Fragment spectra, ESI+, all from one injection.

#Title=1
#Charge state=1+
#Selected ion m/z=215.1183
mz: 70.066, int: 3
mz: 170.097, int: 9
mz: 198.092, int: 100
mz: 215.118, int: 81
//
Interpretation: The ion is C13H15N2O+. Retention time: 3.2 min.
Fragment ions: 215.118 C13H15N2O+ precursor; 198.092 C13H12NO+ (NH3 lost); 170.097 C12H12N+ (CH3NO lost)

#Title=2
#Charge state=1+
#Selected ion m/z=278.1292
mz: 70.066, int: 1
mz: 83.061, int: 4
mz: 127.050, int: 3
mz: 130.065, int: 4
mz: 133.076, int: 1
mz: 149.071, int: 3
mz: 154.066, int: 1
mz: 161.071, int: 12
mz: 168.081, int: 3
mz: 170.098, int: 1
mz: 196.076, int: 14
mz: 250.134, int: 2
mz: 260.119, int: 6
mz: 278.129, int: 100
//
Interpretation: C17H16N3O+; most likely C17H15N3O as [M+H]+. No structure assigned. Retention time: 3.2 min.
Fragment ions: 278.129 C17H16N3O+ precursor; 260.119 C17H14N3+ (H2O lost); 250.134 C16H16N3+ (CO lost); 196.076 C13H10NO+ (C4H6N2 lost); 170.098 C12H12N+; 168.081 C12H10N+; 161.071 C9H9N2O+; 149.071 C8H9N2O+; 133.076 C8H9N2+; 130.065 C9H8N+; 83.061 C4H7N2+; 70.066 C4H8N+

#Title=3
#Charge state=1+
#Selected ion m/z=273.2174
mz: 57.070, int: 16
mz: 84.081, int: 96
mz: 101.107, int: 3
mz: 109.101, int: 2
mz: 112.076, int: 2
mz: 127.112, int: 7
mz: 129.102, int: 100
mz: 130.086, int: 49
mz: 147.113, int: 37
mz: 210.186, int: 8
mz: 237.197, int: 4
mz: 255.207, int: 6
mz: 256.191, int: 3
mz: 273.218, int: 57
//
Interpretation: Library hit: Lys-C8:0; C14H28N2O3; [M+H]+; CCCCCCCC(=O)NC(CCCCN)C(=O)O. Retention time: 3.2 min.
Fragment ions: 273.218 C14H29N2O3+ precursor; 256.191 C14H26NO3+ (NH3 lost); 255.207 C14H27N2O2+ (H2O lost); 237.197 C14H25N2O+ (2 H2O lost); 210.186 C13H24NO+ (CH5NO2 lost); 147.113 C6H15N2O2+ (*NC(CCCCN)C(=O)O); 130.086 C6H12NO2+ (*C(CCCCN)C(=O)O); 129.102 C6H13N2O+; 127.112 C8H15O+ (*C(=O)CCCCCCC); 112.076 C6H10NO+; 109.101 C8H13+; 101.107 C5H13N2+; 84.081 C5H10N+; 57.070 C4H9+ (*CCCC)

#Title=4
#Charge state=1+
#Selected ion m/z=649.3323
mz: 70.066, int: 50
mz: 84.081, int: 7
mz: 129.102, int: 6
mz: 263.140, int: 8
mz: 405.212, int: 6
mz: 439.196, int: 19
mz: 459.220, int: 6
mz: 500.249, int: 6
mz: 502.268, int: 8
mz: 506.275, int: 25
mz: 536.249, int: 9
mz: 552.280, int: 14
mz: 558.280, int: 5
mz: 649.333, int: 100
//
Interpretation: C32H46N6NaO7+; most likely C32H46N6O7 as [M+Na]+. No structure assigned. Likely class: Polypeptides. Retention time: 3.3 min.
Ranked candidates for C32H46N6O7 [M+Na]+: CCC(C)C(NC(=O)C1CCCN1C(=O)CNC(=O)C1CCCN1C(=O)C(N)Cc1ccccc1)C(=O)N1CCCC1C(=O)O (in silico): 0.08; CCC(C)C(N)C(=O)N1CCCC1C(=O)N1CCCC1C(=O)NCC(=O)NC(Cc1ccccc1)C(=O)N1CCCC1C(=O)O (in silico): 0.04; none of these: 0.88
Fragment ions: 649.333 C32H46N6NaO7+ precursor; 552.280 C27H39N5NaO6+ (C5H7NO lost); 536.249 C26H35N5NaO6+; 506.275 C26H37N5NaO4+; 502.268 C28H37N3NaO4+; 500.249 C23H35N5NaO6+; 439.196 C21H28N4NaO5+; 405.212 C18H30N4NaO5+; 129.102 C6H13N2O+; 84.081 C5H10N+; 70.066 C4H8N+

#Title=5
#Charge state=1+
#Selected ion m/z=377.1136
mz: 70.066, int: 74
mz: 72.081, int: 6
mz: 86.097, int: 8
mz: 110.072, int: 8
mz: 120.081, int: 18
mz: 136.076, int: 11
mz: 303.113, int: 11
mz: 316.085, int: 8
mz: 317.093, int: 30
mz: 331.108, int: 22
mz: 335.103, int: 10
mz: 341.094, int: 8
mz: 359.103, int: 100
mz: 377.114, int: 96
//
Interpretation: The ion is C21H17N2O5+. Retention time: 3.3 min.
Fragment ions: 377.114 C21H17N2O5+ precursor; 359.103 C21H15N2O4+ (H2O lost); 341.094 C21H13N2O3+ (2 H2O lost); 335.103 C19H15N2O4+ (C2H2O lost); 331.108 C20H15N2O3+ (CH2O2 lost); 317.093 C19H13N2O3+ (C2H4O2 lost); 303.113 C19H15N2O2+ (C2H2O3 lost); 136.076 C8H10NO+; 120.081 C8H10N+; 70.066 C4H8N+

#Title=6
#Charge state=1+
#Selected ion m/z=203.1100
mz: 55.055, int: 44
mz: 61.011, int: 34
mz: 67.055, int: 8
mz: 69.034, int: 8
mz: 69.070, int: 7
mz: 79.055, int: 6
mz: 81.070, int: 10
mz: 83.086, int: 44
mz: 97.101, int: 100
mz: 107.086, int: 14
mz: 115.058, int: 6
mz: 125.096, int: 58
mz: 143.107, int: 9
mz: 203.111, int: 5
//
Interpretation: The ion is C10H19O2S+. Retention time: 3.3 min.
Fragment ions: 203.111 C10H19O2S+ precursor; 143.107 C8H15O2+ (C2H4S lost); 125.096 C8H13O+ (C2H6OS lost); 115.058 C6H11S+ (C4H8O2 lost); 107.086 C8H11+ (C2H8O2S lost); 97.101 C7H13+; 83.086 C6H11+; 81.070 C6H9+; 79.055 C6H7+; 69.070 C5H9+; 69.034 C4H5O+; 67.055 C5H7+; 61.011 C2H5S+; 55.055 C4H7+

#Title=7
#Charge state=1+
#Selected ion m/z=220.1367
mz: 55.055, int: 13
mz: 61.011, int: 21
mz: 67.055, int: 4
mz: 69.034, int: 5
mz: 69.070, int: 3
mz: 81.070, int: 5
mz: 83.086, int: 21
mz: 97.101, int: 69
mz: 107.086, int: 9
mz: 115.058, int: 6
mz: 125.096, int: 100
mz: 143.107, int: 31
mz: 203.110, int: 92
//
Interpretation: The ion is C10H22NO2S+. Likely class: Lactones. Retention time: 3.3 min.
Fragment ions: 203.110 C10H19O2S+ (NH3 lost); 143.107 C8H15O2+ (C2H7NS lost); 125.096 C8H13O+ (C2H9NOS lost); 115.058 C6H11S+; 107.086 C8H11+; 97.101 C7H13+; 83.086 C6H11+; 81.070 C6H9+; 69.034 C4H5O+; 67.055 C5H7+; 61.011 C2H5S+; 55.055 C4H7+

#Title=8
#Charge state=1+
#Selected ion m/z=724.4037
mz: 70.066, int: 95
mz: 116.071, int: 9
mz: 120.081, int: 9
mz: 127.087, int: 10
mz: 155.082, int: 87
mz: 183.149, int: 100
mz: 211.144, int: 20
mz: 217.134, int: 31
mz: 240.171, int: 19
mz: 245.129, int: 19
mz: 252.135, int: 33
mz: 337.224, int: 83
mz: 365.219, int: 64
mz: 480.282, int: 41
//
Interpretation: C37H54N7O8+; most likely C37H53N7O8 as [M+H]+. No structure assigned. Likely class: Polypeptides. Retention time: 3.3 min.
Ranked candidates for C37H53N7O8 [M+H]+: CCC(C)C(NC(=O)C1CCCN1C(=O)CNC(=O)C1CCCN1C(=O)C(Cc1ccccc1)NC(=O)C1CCCN1)C(=O)N1CCCC1C(=O)O (in silico): 0.09; CC(C)CC(NC(=O)C1CCCN1C(=O)CNC(=O)C1CCCN1C(=O)C(Cc1ccccc1)NC(=O)C1CCCN1)C(=O)N1CCCC1C(=O)O (in silico): 0.03; none of these: 0.88
Fragment ions: 480.282 C23H38N5O6+; 365.219 C18H29N4O4+; 337.224 C17H29N4O3+; 252.135 C12H18N3O3+; 245.129 C14H17N2O2+; 240.171 C12H22N3O2+; 217.134 C13H17N2O+; 211.144 C11H19N2O2+; 183.149 C10H19N2O+; 155.082 C7H11N2O2+; 127.087 C6H11N2O+; 120.081 C8H10N+; 116.071 C5H10NO2+; 70.066 C4H8N+

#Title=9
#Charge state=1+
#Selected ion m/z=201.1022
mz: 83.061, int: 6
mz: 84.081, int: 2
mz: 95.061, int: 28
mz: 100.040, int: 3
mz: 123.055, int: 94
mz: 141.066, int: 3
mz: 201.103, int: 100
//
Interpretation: C12H13N2O+; most likely C12H12N2O as [M+H]+. No structure assigned. Retention time: 3.3 min.
Ranked candidates for C12H12N2O [M+H]+: 3-benzyl-5-methyl-1H-pyrazin-2-one, Cc1c[nH]c(=O)c(Cc2ccccc2)n1: 0.19; Cc1cnc(Cc2ccccc2)c(=O)[nH]1 (in silico): 0.04; none of these: 0.77
Fragment ions: 201.103 C12H13N2O+ precursor; 123.055 C6H7N2O+ (C6H6 lost); 95.061 C5H7N2+; 83.061 C4H7N2+

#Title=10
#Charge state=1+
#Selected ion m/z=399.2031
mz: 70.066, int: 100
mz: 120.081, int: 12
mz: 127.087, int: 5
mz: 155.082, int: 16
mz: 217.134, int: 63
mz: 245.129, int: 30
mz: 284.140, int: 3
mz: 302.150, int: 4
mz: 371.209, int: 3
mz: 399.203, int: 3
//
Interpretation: C21H27N4O4+; most likely C21H26N4O4 as [M+H]+. No structure assigned. Retention time: 3.4 min.
Fragment ions: 399.203 C21H27N4O4+ precursor; 302.150 C16H20N3O3+ (C5H7NO lost); 245.129 C14H17N2O2+; 217.134 C13H17N2O+; 155.082 C7H11N2O2+; 127.087 C6H11N2O+; 120.081 C8H10N+; 70.066 C4H8N+

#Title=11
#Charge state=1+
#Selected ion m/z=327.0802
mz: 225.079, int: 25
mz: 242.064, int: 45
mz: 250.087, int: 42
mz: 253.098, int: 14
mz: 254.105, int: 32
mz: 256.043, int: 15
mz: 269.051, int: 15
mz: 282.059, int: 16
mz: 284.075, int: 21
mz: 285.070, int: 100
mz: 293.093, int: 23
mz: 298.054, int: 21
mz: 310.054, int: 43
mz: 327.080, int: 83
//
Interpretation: C17H15N2O3S+; most likely C17H14N2O3S as [M+H]+. No structure assigned. Retention time: 3.4 min.
Fragment ions: 327.080 C17H15N2O3S+ precursor; 310.054 C17H12NO3S+ (NH3 lost); 298.054 C16H12NO3S+ (CH3N lost); 293.093 C17H13N2O3+ (H2S lost); 285.070 C15H13N2O2S+ (C2H2O lost); 284.075 C16H14NO2S+ (HNCO lost); 282.059 C16H12NO2S+ (CH3NO lost); 269.051 C15H11NO2S+•; 256.043 C14H10NO2S+ (C3H5NO lost); 254.105 C15H14N2O2+•; 253.098 C15H13N2O2+ (C2H2OS lost); 250.087 C16H12NO2+ (CH3NOS lost); 242.064 C14H12NOS+ (C3H3NO2 lost); 225.079 C14H11NO2+•

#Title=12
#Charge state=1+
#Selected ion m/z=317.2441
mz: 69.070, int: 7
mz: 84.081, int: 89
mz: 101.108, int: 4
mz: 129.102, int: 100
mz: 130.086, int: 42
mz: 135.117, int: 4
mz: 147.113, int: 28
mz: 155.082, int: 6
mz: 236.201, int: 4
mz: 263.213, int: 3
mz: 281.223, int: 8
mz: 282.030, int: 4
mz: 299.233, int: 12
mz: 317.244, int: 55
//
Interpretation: C16H33N2O4+; most likely C16H32N2O4 as [M+H]+. No structure assigned. Likely class: Carboxylic acids and derivatives. Retention time: 3.5 min.
Ranked candidates for C16H32N2O4 [M+H]+: 3-hydroxydecanoyl lysine, CCCCCCCC(O)CC(=O)NC(CCCCN)C(=O)O (in silico): 0.07; 3-hydroxyundecanoyl ornithine, CCCCCCCCC(O)CC(=O)NC(CCCN)C(=O)O: 0.07; none of these: 0.86
Fragment ions: 317.244 C16H33N2O4+ precursor; 299.233 C16H31N2O3+ (H2O lost); 281.223 C16H29N2O2+ (2 H2O lost); 155.082 C7H11N2O2+; 147.113 C6H15N2O2+; 130.086 C6H12NO2+; 129.102 C6H13N2O+; 84.081 C5H10N+; 69.070 C5H9+

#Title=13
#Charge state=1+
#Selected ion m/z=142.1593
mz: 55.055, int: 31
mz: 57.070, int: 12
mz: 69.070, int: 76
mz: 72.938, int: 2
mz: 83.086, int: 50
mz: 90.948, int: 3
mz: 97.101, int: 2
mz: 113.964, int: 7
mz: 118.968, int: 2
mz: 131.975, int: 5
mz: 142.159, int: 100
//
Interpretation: The ion is C9H20N+. Retention time: 3.5 min.
Fragment ions: 142.159 C9H20N+ precursor; 83.086 C6H11+ (C3H9N lost); 69.070 C5H9+ (C4H11N lost); 57.070 C4H9+ (C5H11N lost); 55.055 C4H7+ (C5H13N lost)

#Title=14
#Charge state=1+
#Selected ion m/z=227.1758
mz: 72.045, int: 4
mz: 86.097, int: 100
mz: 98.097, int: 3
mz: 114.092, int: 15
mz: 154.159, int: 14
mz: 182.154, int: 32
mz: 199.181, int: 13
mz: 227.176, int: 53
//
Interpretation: The ion is C12H23N2O2+. Likely class: Carboxylic acids and derivatives. Retention time: 3.6 min.
Fragment ions: 227.176 C12H23N2O2+ precursor; 199.181 C11H23N2O+ (CO lost); 182.154 C11H20NO+ (CH3NO lost); 154.159 C10H20N+ (C2H3NO2 lost); 114.092 C6H12NO+; 86.097 C5H12N+

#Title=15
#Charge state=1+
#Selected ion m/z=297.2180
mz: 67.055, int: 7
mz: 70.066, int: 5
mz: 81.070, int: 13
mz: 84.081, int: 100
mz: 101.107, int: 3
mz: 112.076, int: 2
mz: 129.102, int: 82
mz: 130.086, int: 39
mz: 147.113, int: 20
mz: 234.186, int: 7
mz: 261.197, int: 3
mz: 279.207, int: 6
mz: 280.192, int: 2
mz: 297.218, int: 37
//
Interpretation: Level 3: related to FA 12:1 amide of lysine, with -C2H6 (-30.0470 Da). Formula C16H28N2O3, [M+H]+. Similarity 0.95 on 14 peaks. Retention time: 3.6 min.
Fragment ions: 297.218 C16H29N2O3+ precursor; 280.192 C16H26NO3+ (NH3 lost); 279.207 C16H27N2O2+ (H2O lost); 261.197 C16H25N2O+ (2 H2O lost); 234.186 C15H24NO+ (CH5NO2 lost); 147.113 C6H15N2O2+; 130.086 C6H12NO2+; 129.102 C6H13N2O+; 112.076 C6H10NO+; 101.107 C5H13N2+; 84.081 C5H10N+; 81.070 C6H9+; 67.055 C5H7+

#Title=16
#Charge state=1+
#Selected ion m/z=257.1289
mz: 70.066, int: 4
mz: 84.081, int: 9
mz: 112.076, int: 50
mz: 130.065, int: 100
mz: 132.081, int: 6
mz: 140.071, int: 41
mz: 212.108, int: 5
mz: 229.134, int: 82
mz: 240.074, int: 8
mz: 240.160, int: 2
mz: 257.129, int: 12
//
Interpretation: Ion formula probably C15H17N2O2+. Retention time: 3.6 min.
Fragment ions: 257.129 C15H17N2O2+ precursor; 229.134 C14H17N2O+ (CO lost); 212.108 C14H14NO+ (CH3NO lost); 140.071 C7H10NO2+; 132.081 C9H10N+; 130.065 C9H8N+; 112.076 C6H10NO+; 84.081 C5H10N+; 70.066 C4H8N+

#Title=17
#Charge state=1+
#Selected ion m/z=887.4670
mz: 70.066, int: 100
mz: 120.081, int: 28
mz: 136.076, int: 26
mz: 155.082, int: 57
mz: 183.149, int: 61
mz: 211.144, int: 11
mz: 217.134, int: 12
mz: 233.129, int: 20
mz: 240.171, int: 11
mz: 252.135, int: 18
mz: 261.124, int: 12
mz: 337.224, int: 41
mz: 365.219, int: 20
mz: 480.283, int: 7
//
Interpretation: C46H63N8O10+; most likely C46H62N8O10 as [M+H]+. No structure assigned. Likely class: Carboxylic acids and derivatives. Retention time: 3.7 min.
Ranked candidates for C46H62N8O10 [M+H]+: CCC(C)C(NC(=O)C1CCCN1C(=O)CNC(=O)C1CCCN1C(=O)C(Cc1ccccc1)NC(=O)C1CCCN1C(=O)C(N)Cc1ccc(O)cc1)C(=O)N1CCCC1C(=O)O: 0.49; CC(C)CC(NC(=O)C1CCCN1C(=O)CNC(=O)C1CCCN1C(=O)C(Cc1ccccc1)NC(=O)C1CCCN1C(=O)C(N)Cc1ccc(O)cc1)C(=O)N1CCCC1C(=O)O (in silico): 0.04; none of these: 0.47
Fragment ions: 365.219 C18H29N4O4+; 337.224 C17H29N4O3+; 261.124 C14H17N2O3+; 252.135 C12H18N3O3+; 240.171 C12H22N3O2+; 233.129 C13H17N2O2+; 217.134 C13H17N2O+; 211.144 C11H19N2O2+; 183.149 C10H19N2O+; 155.082 C7H11N2O2+; 136.076 C8H10NO+; 120.081 C8H10N+; 70.066 C4H8N+

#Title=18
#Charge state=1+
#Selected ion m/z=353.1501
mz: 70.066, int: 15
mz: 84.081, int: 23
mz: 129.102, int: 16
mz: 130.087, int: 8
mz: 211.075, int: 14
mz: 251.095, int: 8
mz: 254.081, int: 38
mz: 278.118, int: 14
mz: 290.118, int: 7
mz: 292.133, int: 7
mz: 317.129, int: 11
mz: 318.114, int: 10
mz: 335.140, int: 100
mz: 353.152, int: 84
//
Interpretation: The ion is C20H21N2O4+. Retention time: 3.8 min.
Fragment ions: 353.152 C20H21N2O4+ precursor; 335.140 C20H19N2O3+ (H2O lost); 318.114 C20H16NO3+ (H2O + NH3 lost); 317.129 C20H17N2O2+ (2 H2O lost); 290.118 C19H16NO2+ (CH5NO2 lost); 278.118 C18H16NO2+ (C2H5NO2 lost); 254.081 C15H12NO3+ (C5H9NO lost); 211.075 C14H11O2+; 130.087 C6H12NO2+; 129.102 C6H13N2O+; 84.081 C5H10N+; 70.066 C4H8N+

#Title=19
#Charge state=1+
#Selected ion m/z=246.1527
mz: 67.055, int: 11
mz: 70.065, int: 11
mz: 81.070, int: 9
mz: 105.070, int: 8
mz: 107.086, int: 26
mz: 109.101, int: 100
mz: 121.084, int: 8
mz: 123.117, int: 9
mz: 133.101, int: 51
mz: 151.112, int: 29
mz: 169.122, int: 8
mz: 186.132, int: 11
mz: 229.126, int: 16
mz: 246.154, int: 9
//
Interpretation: The ion is C12H24NO2S+. Retention time: 3.8 min.
Fragment ions: 246.154 C12H24NO2S+ precursor; 229.126 C12H21O2S+ (NH3 lost); 186.132 C10H20NS+ (C2H4O2 lost); 169.122 C10H17O2+ (C2H7NS lost); 151.112 C10H15O+ (C2H9NOS lost); 133.101 C10H13+; 123.117 C9H15+; 109.101 C8H13+; 107.086 C8H11+; 105.070 C8H9+; 81.070 C6H9+; 70.065 C4H8N+; 67.055 C5H7+

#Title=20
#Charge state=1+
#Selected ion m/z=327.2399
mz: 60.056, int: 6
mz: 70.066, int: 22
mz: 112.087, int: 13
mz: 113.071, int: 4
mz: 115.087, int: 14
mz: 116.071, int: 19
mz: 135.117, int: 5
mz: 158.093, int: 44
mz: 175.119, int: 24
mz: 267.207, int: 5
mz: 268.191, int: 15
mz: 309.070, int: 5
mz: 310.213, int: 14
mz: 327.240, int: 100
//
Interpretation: C16H31N4O3+; most likely C16H30N4O3 as [M+H]+. No structure assigned. Likely class: Carboxylic acids and derivatives. Retention time: 3.9 min.
Fragment ions: 327.240 C16H31N4O3+ precursor; 310.213 C16H28N3O3+ (NH3 lost); 268.191 C15H26NO3+ (CH5N3 lost); 267.207 C15H27N2O2+ (CH4N2O lost); 175.119 C6H15N4O2+; 158.093 C6H12N3O2+; 135.117 C10H15+; 116.071 C5H10NO2+; 115.087 C5H11N2O+; 113.071 C5H9N2O+; 112.087 C5H10N3+; 70.066 C4H8N+

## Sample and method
Study organism: Bacteria
MS platform: Q Exactive
This injection: strain: JB182
Project: Cheese culture extracts 20190516
